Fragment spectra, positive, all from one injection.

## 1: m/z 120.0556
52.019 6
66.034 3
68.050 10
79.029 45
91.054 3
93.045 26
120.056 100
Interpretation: The ion is C6H6N3+. Confidence 1.00. RT 0.0 min.
Annotated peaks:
m/z 52.019 C3H2N+ (C3H4N2 lost)
m/z 66.034 C4H4N+ (C2H2N2 lost)
m/z 79.029 C4H3N2+ (C2H3N lost)
m/z 93.045 C5H5N2+ (HCN lost)
m/z 120.056 precursor

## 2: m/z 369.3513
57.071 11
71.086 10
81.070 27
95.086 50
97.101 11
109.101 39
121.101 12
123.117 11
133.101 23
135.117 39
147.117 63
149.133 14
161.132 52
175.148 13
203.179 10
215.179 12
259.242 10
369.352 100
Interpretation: The ion is C27H45+. Confidence 1.00. RT 0.1 min.
Annotated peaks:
m/z 57.071 C4H9+
m/z 71.086 C5H11+
m/z 81.070 C6H9+
m/z 95.086 C7H11+
m/z 97.101 C7H13+
m/z 109.101 C8H13+
m/z 123.117 C9H15+
m/z 135.117 C10H15+
m/z 147.117 C11H15+
m/z 149.133 C11H17+
m/z 161.132 C12H17+
m/z 175.148 C13H19+
m/z 203.179 C15H23+
m/z 215.179 C16H23+
m/z 259.242 C19H31+
m/z 369.352 precursor

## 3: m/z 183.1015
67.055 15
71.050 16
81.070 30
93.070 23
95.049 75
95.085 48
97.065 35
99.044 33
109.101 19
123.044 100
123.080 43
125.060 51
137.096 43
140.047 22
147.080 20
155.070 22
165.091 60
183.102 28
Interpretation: The ion is C10H15O3+. Confidence 1.00. RT 0.1 min.
Annotated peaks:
m/z 67.055 C5H7+
m/z 71.050 C4H7O+
m/z 81.070 C6H9+
m/z 93.070 C7H9+ (C3H6O3 lost)
m/z 95.049 C6H7O+ (C4H8O2 lost)
m/z 95.085 C7H11+ (C3H4O3 lost)
m/z 97.065 C6H9O+ (C4H6O2 lost)
m/z 99.044 C5H7O2+ (C5H8O lost)
m/z 109.101 C8H13+ (C2H2O3 lost)
m/z 123.044 C7H7O2+ (C3H8O lost)
m/z 123.080 C8H11O+ (C2H4O2 lost)
m/z 125.060 C7H9O2+ (C3H6O lost)
m/z 137.096 C9H13O+ (CH2O2 lost)
m/z 140.047 C7H8O3+•
m/z 147.080 C10H11O+ (2 H2O lost)
m/z 155.070 C8H11O3+ (C2H4 lost)
m/z 165.091 C10H13O2+ (H2O lost)
m/z 183.102 precursor

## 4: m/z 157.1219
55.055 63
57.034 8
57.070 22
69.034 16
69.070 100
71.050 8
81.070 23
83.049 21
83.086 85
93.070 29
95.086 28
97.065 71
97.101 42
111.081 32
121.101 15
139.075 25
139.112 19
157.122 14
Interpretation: Likely formula C9H16O2 ([M+H]+, ion C9H17O2+). Class: Lactones. Confidence 0.97. RT 0.1 min.
Annotated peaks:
m/z 55.055 C4H7+
m/z 57.034 C3H5O+
m/z 57.070 C4H9+
m/z 69.034 C4H5O+ (C5H12O lost)
m/z 69.070 C5H9+ (C4H8O2 lost)
m/z 71.050 C4H7O+ (C5H10O lost)
m/z 81.070 C6H9+ (C3H8O2 lost)
m/z 83.049 C5H7O+ (C4H10O lost)
m/z 83.086 C6H11+ (C3H6O2 lost)
m/z 93.070 C7H9+ (C2H8O2 lost)
m/z 95.086 C7H11+ (C2H6O2 lost)
m/z 97.065 C6H9O+ (C3H8O lost)
m/z 97.101 C7H13+ (C2H4O2 lost)
m/z 111.081 C7H11O+ (C2H6O lost)
m/z 139.112 C9H15O+ (H2O lost)
m/z 157.122 precursor
Ranked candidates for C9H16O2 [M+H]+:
Hept-trans-2-en-1-yl acetate, CCCCC=CCOC(C)=O: 7%
hex-2-en-1-yl propanoate, CCCC=CCOC(=O)CC: 6%
Delta-nonalactone, CCCCC1CCCC(=O)O1: 4%
Allyl hexanoate, C=CCOC(=O)CCCCC: 3%
not listed: 80%

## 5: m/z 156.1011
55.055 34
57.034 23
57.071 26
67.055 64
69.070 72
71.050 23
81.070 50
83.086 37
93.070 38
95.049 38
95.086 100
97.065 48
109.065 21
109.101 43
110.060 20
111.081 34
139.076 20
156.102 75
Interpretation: The ion is C8H14NO2+. Confidence 0.99. RT 0.2 min.
Annotated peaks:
m/z 55.055 C4H7+
m/z 57.034 C3H5O+ (C5H9NO lost)
m/z 57.071 C4H9+ (C4H5NO2 lost)
m/z 67.055 C5H7+ (C3H7NO2 lost)
m/z 69.070 C5H9+ (C3H5NO2 lost)
m/z 71.050 C4H7O+ (C4H7NO lost)
m/z 81.070 C6H9+ (C2H5NO2 lost)
m/z 83.086 C6H11+ (C2H3NO2 lost)
m/z 93.070 C7H9+ (CH5NO2 lost)
m/z 95.049 C6H7O+ (C2H7NO lost)
m/z 95.086 C7H11+ (CH3NO2 lost)
m/z 97.065 C6H9O+ (C2H5NO lost)
m/z 109.065 C7H9O+ (CH5NO lost)
m/z 110.060 C6H8NO+ (C2H6O lost)
m/z 111.081 C7H11O+ (CH3NO lost)
m/z 139.076 C8H11O2+ (NH3 lost)
m/z 156.102 precursor

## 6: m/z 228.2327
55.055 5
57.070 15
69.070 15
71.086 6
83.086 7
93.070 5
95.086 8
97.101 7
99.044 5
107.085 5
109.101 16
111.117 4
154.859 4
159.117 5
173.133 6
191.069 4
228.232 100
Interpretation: The ion is C14H30NO+. Confidence 0.95. RT 0.2 min.
Annotated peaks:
m/z 55.055 C4H7+
m/z 57.070 C4H9+
m/z 69.070 C5H9+
m/z 71.086 C5H11+
m/z 83.086 C6H11+
m/z 93.070 C7H9+
m/z 95.086 C7H11+
m/z 97.101 C7H13+
m/z 107.085 C8H11+
m/z 109.101 C8H13+
m/z 111.117 C8H15+
m/z 228.232 precursor

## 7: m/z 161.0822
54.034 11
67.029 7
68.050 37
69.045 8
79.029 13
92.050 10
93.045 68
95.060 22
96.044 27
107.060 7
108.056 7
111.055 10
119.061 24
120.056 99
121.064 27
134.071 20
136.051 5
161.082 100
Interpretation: The ion is C8H9N4+. Confidence 1.00. RT 0.2 min.
Annotated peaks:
m/z 54.034 C3H4N+
m/z 67.029 C3H3N2+ (C5H6N2 lost)
m/z 68.050 C4H6N+ (C4H3N3 lost)
m/z 69.045 C3H5N2+ (C5H4N2 lost)
m/z 79.029 C4H3N2+ (C4H6N2 lost)
m/z 92.050 C6H6N+ (C2H3N3 lost)
m/z 93.045 C5H5N2+ (C3H4N2 lost)
m/z 95.060 C5H7N2+ (C3H2N2 lost)
m/z 107.060 C6H7N2+ (C2H2N2 lost)
m/z 108.056 C5H6N3+ (C3H3N lost)
m/z 119.061 C7H7N2+ (CH2N2 lost)
m/z 120.056 C6H6N3+ (C2H3N lost)
m/z 121.064 C6H7N3+•
m/z 134.071 C7H8N3+ (HCN lost)
m/z 161.082 precursor

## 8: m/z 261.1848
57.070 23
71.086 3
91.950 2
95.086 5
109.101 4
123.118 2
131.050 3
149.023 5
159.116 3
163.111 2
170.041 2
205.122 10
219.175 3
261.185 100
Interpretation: The ion is C17H25O2+. Confidence 0.99. RT 0.2 min.
Annotated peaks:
m/z 57.070 C4H9+
m/z 71.086 C5H11+
m/z 95.086 C7H11+
m/z 109.101 C8H13+
m/z 131.050 C9H7O+
m/z 159.116 C12H15+
m/z 163.111 C11H15O+ (C6H10O lost)
m/z 205.122 C13H17O2+ (C4H8 lost)
m/z 219.175 C15H23O+ (C2H2O lost)
m/z 261.185 precursor
Ranked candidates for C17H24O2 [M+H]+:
1-(3,5-ditert-butyl-4-hydroxyphenyl)prop-2-en-1-one, C=CC(=O)c1cc(C(C)(C)C)c(O)c(C(C)(C)C)c1: 8%
6,8-ditert-butyl-3,4-dihydrochromen-2-one, CC(C)(C)c1cc2c(c(C(C)(C)C)c1)OC(=O)CC2: 3%
CC(=O)c1cc(C(C)(C)C)c(C=O)c(C(C)(C)C)c1 (in silico): 3%
not listed: 86%

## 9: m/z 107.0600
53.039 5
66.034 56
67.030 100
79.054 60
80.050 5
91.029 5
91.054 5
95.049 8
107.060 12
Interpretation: The ion is C6H7N2+. Confidence 1.00. RT 0.2 min.
Annotated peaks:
m/z 53.039 C4H5+ (C2H2N2 lost)
m/z 66.034 C4H4N+ (C2H3N lost)
m/z 67.030 C3H3N2+ (C3H4 lost)
m/z 80.050 C5H6N+ (HCN lost)
m/z 91.029 C5H3N2+ (CH4 lost)
m/z 107.060 precursor

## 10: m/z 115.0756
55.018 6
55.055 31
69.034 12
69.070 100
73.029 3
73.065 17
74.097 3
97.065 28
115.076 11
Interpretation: Likely formula C6H10O2 ([M+H]+, ion C6H11O2+). Class: Lactones. Confidence 0.98. RT 0.3 min.
Annotated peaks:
m/z 55.018 C3H3O+ (C3H8O lost)
m/z 55.055 C4H7+ (C2H4O2 lost)
m/z 69.034 C4H5O+ (C2H6O lost)
m/z 69.070 C5H9+ (CH2O2 lost)
m/z 73.065 C4H9O+ (C2H2O lost)
m/z 97.065 C6H9O+ (H2O lost)
m/z 115.076 precursor

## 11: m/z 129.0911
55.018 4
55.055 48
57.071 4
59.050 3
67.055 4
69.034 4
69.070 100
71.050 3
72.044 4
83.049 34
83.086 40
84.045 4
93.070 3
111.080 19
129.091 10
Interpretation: Likely formula C7H12O2 ([M+H]+, ion C7H13O2+). Confidence 0.88. RT 0.3 min.
Annotated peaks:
m/z 55.018 C3H3O+ (C4H10O lost)
m/z 55.055 C4H7+ (C3H6O2 lost)
m/z 69.070 C5H9+ (C2H4O2 lost)
m/z 83.049 C5H7O+ (C2H6O lost)
m/z 83.086 C6H11+ (CH2O2 lost)
m/z 111.080 C7H11O+ (H2O lost)
m/z 129.091 precursor

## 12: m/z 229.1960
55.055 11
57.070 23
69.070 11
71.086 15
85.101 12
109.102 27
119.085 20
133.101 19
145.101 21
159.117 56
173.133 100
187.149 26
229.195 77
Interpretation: The ion is C17H25+. Confidence 1.00. RT 0.4 min.
Annotated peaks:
m/z 55.055 C4H7+
m/z 57.070 C4H9+
m/z 69.070 C5H9+
m/z 71.086 C5H11+
m/z 85.101 C6H13+
m/z 109.102 C8H13+
m/z 119.085 C9H11+
m/z 145.101 C11H13+ (C6H12 lost)
m/z 159.117 C12H15+ (C5H10 lost)
m/z 173.133 C13H17+ (C4H8 lost)
m/z 187.149 C14H19+ (C3H6 lost)
m/z 229.195 precursor

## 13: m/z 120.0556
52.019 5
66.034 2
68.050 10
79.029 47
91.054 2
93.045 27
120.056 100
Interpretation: The ion is C6H6N3+. Confidence 1.00. RT 0.4 min.
Annotated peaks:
m/z 52.019 C3H2N+ (C3H4N2 lost)
m/z 66.034 C4H4N+ (C2H2N2 lost)
m/z 79.029 C4H3N2+ (C2H3N lost)
m/z 93.045 C5H5N2+ (HCN lost)
m/z 120.056 precursor

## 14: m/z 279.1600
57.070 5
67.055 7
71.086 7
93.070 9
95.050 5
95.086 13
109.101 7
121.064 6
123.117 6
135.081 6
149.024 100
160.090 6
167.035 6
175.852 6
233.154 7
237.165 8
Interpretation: Likely formula C16H22O4 ([M+H]+, ion C16H23O4+). Class: Benzene and substituted derivatives. Confidence 0.99. RT 0.4 min.
Annotated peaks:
m/z 57.070 C4H9+
m/z 67.055 C5H7+
m/z 71.086 C5H11+
m/z 93.070 C7H9+
m/z 95.050 C6H7O+
m/z 95.086 C7H11+
m/z 109.101 C8H13+
m/z 121.064 C8H9O+
m/z 123.117 C9H15+
m/z 135.081 C9H11O+
m/z 149.024 C8H5O3+
m/z 167.035 C8H7O4+
m/z 233.154 C15H21O2+ (CH2O2 lost)
Ranked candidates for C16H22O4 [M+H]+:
Dibutyl phthalate, CCCCOC(=O)c1ccccc1C(=O)OCCCC: 30%
not listed: 70%

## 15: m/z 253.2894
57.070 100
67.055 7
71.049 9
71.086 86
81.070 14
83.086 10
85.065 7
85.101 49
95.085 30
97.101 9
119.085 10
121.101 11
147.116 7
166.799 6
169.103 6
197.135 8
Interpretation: The ion is C18H37+. Confidence 1.00. RT 0.4 min.
Annotated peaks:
m/z 57.070 C4H9+
m/z 71.086 C5H11+
m/z 83.086 C6H11+
m/z 85.101 C6H13+
m/z 97.101 C7H13+

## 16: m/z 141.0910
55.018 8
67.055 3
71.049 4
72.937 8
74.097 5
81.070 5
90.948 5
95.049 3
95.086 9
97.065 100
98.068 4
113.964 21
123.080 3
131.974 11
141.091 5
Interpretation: The ion is C8H13O2+. Confidence 1.00. RT 0.6 min.
Annotated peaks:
m/z 55.018 C3H3O+ (C5H10O lost)
m/z 81.070 C6H9+ (C2H4O2 lost)
m/z 95.086 C7H11+ (CH2O2 lost)
m/z 97.065 C6H9O+ (C2H4O lost)
m/z 141.091 precursor
Ranked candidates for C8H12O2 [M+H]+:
ethenyl hex-2-enoate, C=COC(=O)C=CCCC: 23%
6-ethenoxyhex-1-en-3-one, C=COCCCC(=O)C=C: 7%
CCCC=CC(=O)CC=O (in silico): 5%
5-oxooct-6-enal, CC=CC(=O)CCCC=O: 4%
ethenyl 4-methylpent-2-enoate, C=COC(=O)C=CC(C)C: 4%
not listed: 57%

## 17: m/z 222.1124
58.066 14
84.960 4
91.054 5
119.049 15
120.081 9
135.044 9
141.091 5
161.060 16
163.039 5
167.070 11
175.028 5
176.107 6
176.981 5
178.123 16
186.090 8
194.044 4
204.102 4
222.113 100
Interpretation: Likely formula C12H15NO3 ([M+H]+, ion C12H16NO3+). Confidence 0.84. RT 0.6 min.
Annotated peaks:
m/z 58.066 C3H8N+
m/z 91.054 C7H7+
m/z 119.049 C8H7O+
m/z 120.081 C8H10N+
m/z 135.044 C8H7O2+ (C4H9NO lost)
m/z 141.091 C8H13O2+ (C4H3NO lost)
m/z 161.060 C10H9O2+ (C2H7NO lost)
m/z 163.039 C9H7O3+ (C3H9N lost)
m/z 167.070 C9H11O3+ (C3H5N lost)
m/z 176.107 C11H14NO+ (CH2O2 lost)
m/z 178.123 C11H16NO+ (CO2 lost)
m/z 204.102 C12H14NO2+ (H2O lost)
m/z 222.113 precursor

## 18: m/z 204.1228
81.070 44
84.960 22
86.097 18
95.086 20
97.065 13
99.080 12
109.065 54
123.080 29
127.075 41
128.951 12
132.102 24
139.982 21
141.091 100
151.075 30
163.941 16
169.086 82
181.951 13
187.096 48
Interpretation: The ion is C9H18NO4+. Confidence 1.00. RT 0.6 min.
Annotated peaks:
m/z 81.070 C6H9+
m/z 95.086 C7H11+
m/z 97.065 C6H9O+
m/z 99.080 C6H11O+
m/z 109.065 C7H9O+ (C2H9NO3 lost)
m/z 123.080 C8H11O+ (CH7NO3 lost)
m/z 127.075 C7H11O2+ (C2H7NO2 lost)
m/z 141.091 C8H13O2+ (CH5NO2 lost)
m/z 151.075 C9H11O2+ (2 H2O + NH3 lost)
m/z 169.086 C9H13O3+ (H2O + NH3 lost)
m/z 187.096 C9H15O4+ (NH3 lost)

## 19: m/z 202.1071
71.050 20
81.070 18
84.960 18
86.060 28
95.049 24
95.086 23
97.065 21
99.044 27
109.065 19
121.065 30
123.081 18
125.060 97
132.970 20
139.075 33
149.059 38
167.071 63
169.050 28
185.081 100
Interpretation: The ion is C9H16NO4+. Confidence 1.00. RT 0.8 min.
Annotated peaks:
m/z 71.050 C4H7O+
m/z 81.070 C6H9+
m/z 95.049 C6H7O+
m/z 95.086 C7H11+
m/z 97.065 C6H9O+
m/z 99.044 C5H7O2+
m/z 109.065 C7H9O+ (C2H7NO3 lost)
m/z 121.065 C8H9O+ (CH7NO3 lost)
m/z 123.081 C8H11O+ (CH5NO3 lost)
m/z 125.060 C7H9O2+ (C2H7NO2 lost)
m/z 139.075 C8H11O2+ (CH5NO2 lost)
m/z 149.059 C9H9O2+ (2 H2O + NH3 lost)
m/z 167.071 C9H11O3+ (H2O + NH3 lost)
m/z 185.081 C9H13O4+ (NH3 lost)

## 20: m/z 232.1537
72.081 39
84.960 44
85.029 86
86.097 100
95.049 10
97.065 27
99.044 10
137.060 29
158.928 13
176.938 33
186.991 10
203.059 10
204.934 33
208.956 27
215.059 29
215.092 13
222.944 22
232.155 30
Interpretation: acylcarnitine; CAR 4:0; C11H21NO4; [M+H]+. RT 0.8 min.
Annotated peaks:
m/z 72.081 C4H10N+
m/z 85.029 C4H5O2+
m/z 86.097 C5H12N+
m/z 95.049 C6H7O+
m/z 97.065 C6H9O+
m/z 99.044 C5H7O2+
m/z 137.060 C8H9O2+ (C3H13NO2 lost)
m/z 232.155 precursor

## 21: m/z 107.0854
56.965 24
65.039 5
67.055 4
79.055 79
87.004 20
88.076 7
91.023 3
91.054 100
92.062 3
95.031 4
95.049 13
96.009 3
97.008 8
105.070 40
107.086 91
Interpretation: The ion is C8H11+. May be an in-source fragment. Confidence 0.99. RT 0.8 min.
Annotated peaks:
m/z 65.039 C5H5+ (C3H6 lost)
m/z 79.055 C6H7+ (C2H4 lost)
m/z 91.054 C7H7+ (CH4 lost)
m/z 107.086 precursor

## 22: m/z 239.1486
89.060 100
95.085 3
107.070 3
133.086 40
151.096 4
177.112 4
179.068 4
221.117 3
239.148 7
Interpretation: The ion is C10H23O6+. May be an in-source fragment. Confidence 1.00. RT 0.9 min.
Annotated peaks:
m/z 89.060 C4H9O2+
m/z 239.148 precursor

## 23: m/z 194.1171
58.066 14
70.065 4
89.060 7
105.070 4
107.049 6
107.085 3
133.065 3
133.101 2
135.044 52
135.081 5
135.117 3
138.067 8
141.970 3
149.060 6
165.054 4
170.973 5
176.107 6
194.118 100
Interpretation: The ion is C11H16NO2+. Confidence 0.99. RT 0.9 min.
Annotated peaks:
m/z 105.070 C8H9+ (C3H7NO2 lost)
m/z 107.049 C7H7O+ (C4H9NO lost)
m/z 107.085 C8H11+ (C3H5NO2 lost)
m/z 133.065 C9H9O+ (C2H7NO lost)
m/z 135.044 C8H7O2+ (C3H9N lost)
m/z 135.081 C9H11O+ (C2H5NO lost)
m/z 135.117 C10H15+ (CHNO2 lost)
m/z 149.060 C9H9O2+ (C2H7N lost)
m/z 176.107 C11H14NO+ (H2O lost)
m/z 194.118 precursor

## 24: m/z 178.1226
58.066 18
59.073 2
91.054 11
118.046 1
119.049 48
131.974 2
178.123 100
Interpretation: The ion is C11H16NO+. Confidence 1.00. RT 0.9 min.
Annotated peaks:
m/z 58.066 C3H8N+
m/z 91.054 C7H7+ (C4H9NO lost)
m/z 119.049 C8H7O+ (C3H9N lost)
m/z 178.123 precursor
Ranked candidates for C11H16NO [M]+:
(3-formylphenyl)methyl-trimethylazanium, C[N+](C)(C)Cc1cccc(C=O)c1: 15%
(2-formylphenyl)methyl-trimethylazanium, C[N+](C)(C)Cc1ccccc1C=O: 15%
trimethyl(phenacyl)azanium, C[N+](C)(C)CC(=O)c1ccccc1: 15%
(4-formylphenyl)methyl-trimethylazanium, C[N+](C)(C)Cc1ccc(C=O)cc1: 4%
not listed: 51%

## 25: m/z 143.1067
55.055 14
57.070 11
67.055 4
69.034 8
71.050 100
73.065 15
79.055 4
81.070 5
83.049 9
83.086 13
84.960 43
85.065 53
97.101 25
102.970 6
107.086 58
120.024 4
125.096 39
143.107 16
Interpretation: The ion is C8H15O2+. Confidence 1.00. RT 0.9 min.
Annotated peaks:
m/z 55.055 C4H7+ (C4H8O2 lost)
m/z 57.070 C4H9+ (C4H6O2 lost)
m/z 67.055 C5H7+ (C3H8O2 lost)
m/z 69.034 C4H5O+ (C4H10O lost)
m/z 71.050 C4H7O+ (C4H8O lost)
m/z 73.065 C4H9O+ (C4H6O lost)
m/z 81.070 C6H9+ (C2H6O2 lost)
m/z 83.049 C5H7O+ (C3H8O lost)
m/z 83.086 C6H11+ (C2H4O2 lost)
m/z 85.065 C5H9O+ (C3H6O lost)
m/z 97.101 C7H13+ (CH2O2 lost)
m/z 107.086 C8H11+ (2 H2O lost)
m/z 143.107 precursor

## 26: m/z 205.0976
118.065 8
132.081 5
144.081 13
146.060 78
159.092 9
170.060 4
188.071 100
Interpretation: Neutral formula C11H12N2O2 ([M+H]+); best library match Tryptophan, SMILES NC(Cc1c[nH]c2ccccc12)C(=O)O. The spectrum does not separate it from O=C(O)CNCc1c[nH]c2ccccc12. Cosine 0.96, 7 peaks. RT 0.9 min.
Annotated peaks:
m/z 118.065 C8H8N+ (C3H5NO2 lost)
m/z 132.081 C9H10N+ (C2H3NO2 lost)
m/z 144.081 C10H10N+ (CH3NO2 lost)
m/z 146.060 C9H8NO+ (C2H5NO lost)
m/z 159.092 C10H11N2+ (CH2O2 lost)
m/z 170.060 C11H8NO+ (H2O + NH3 lost)
m/z 188.071 C11H10NO2+ (NH3 lost)

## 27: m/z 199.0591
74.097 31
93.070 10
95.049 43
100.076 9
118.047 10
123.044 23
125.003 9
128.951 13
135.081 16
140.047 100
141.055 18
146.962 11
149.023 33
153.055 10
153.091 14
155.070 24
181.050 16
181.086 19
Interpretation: Likely formula C9H10O5 ([M+H]+, ion C9H11O5+). Confidence 0.96. RT 1.0 min.
Annotated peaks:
m/z 93.070 C7H9+
m/z 95.049 C6H7O+
m/z 123.044 C7H7O2+ (C2H4O3 lost)
m/z 140.047 C7H8O3+•
m/z 141.055 C7H9O3+ (C2H2O2 lost)
m/z 149.023 C8H5O3+ (CH6O2 lost)
m/z 153.055 C8H9O3+ (CH2O2 lost)
m/z 155.070 C8H11O3+ (CO2 lost)
m/z 181.050 C9H9O4+ (H2O lost)
Ranked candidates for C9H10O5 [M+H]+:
Syringic acid, COc1cc(C(=O)O)cc(OC)c1O: 12%
3-Hydroxy-4,5-dimethoxybenzoic acid, COc1cc(C(=O)O)cc(O)c1OC: 9%
not listed: 79%

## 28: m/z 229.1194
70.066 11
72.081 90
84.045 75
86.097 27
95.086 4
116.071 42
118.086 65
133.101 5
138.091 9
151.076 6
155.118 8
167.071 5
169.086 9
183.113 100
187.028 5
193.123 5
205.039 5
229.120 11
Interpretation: Likely formula C10H16N2O4 ([M+H]+, ion C10H17N2O4+). Confidence 0.96. RT 1.0 min.
Annotated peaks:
m/z 70.066 C4H8N+
m/z 72.081 C4H10N+
m/z 84.045 C4H6NO+
m/z 86.097 C5H12N+
m/z 116.071 C5H10NO2+
m/z 118.086 C5H12NO2+
m/z 138.091 C8H12NO+ (C2H5NO3 lost)
m/z 151.076 C9H11O2+ (CH6N2O2 lost)
m/z 155.118 C8H15N2O+ (C2H2O3 lost)
m/z 167.071 C9H11O3+ (CH6N2O lost)
m/z 169.086 C9H13O3+ (CH4N2O lost)
m/z 183.113 C9H15N2O2+ (CH2O2 lost)
m/z 229.120 precursor
Ranked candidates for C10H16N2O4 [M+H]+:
Pyroglutamylvaline, CC(C)C(NC(=O)C1CCC(=O)N1)C(=O)O: 14%
not listed: 86%

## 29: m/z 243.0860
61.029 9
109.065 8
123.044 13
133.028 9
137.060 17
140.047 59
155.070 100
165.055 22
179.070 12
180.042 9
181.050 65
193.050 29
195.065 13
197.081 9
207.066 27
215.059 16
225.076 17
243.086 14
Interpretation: Likely formula C11H14O6 ([M+H]+, ion C11H15O6+). Class: Organooxygen compounds. Confidence 0.99. RT 1.0 min.
Annotated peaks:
m/z 61.029 C2H5O2+
m/z 109.065 C7H9O+
m/z 123.044 C7H7O2+
m/z 133.028 C8H5O2+
m/z 137.060 C8H9O2+
m/z 140.047 C7H8O3+•
m/z 155.070 C8H11O3+ (C3H4O3 lost)
m/z 165.055 C9H9O3+ (C2H6O3 lost)
m/z 179.070 C10H11O3+ (CH2O2 + H2O lost)
m/z 181.050 C9H9O4+ (C2H6O2 lost)
m/z 193.050 C10H9O4+ (CH6O2 lost)
m/z 195.065 C10H11O4+ (CH4O2 lost)
m/z 197.081 C10H13O4+ (CH2O2 lost)
m/z 207.066 C11H11O4+ (2 H2O lost)
m/z 225.076 C11H13O5+ (H2O lost)
m/z 243.086 precursor
Ranked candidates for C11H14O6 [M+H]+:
2,3-dihydroxy-1-(4-hydroxy-3,5-dimethoxyphenyl)propan-1-one, COc1cc(C(=O)C(O)CO)cc(OC)c1O: 48%
methyl 2-hydroxy-2-(4-hydroxy-3,5-dimethoxyphenyl)acetate, COC(=O)C(O)c1cc(OC)c(O)c(OC)c1: 4%
not listed: 48%

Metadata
Organism: Homo sapiens
Acquired on: Q Exactive
Study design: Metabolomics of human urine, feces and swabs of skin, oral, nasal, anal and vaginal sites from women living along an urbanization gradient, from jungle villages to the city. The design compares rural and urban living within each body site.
Method: C18 positive ESI, Q Exactive
Material: nasal cavity
Clinical group: healthy
Extract: ethanol-water (9:1)
Title: Amerindians UrbanizationGradient
Keywords: feces, urine, skin, urban
Accession: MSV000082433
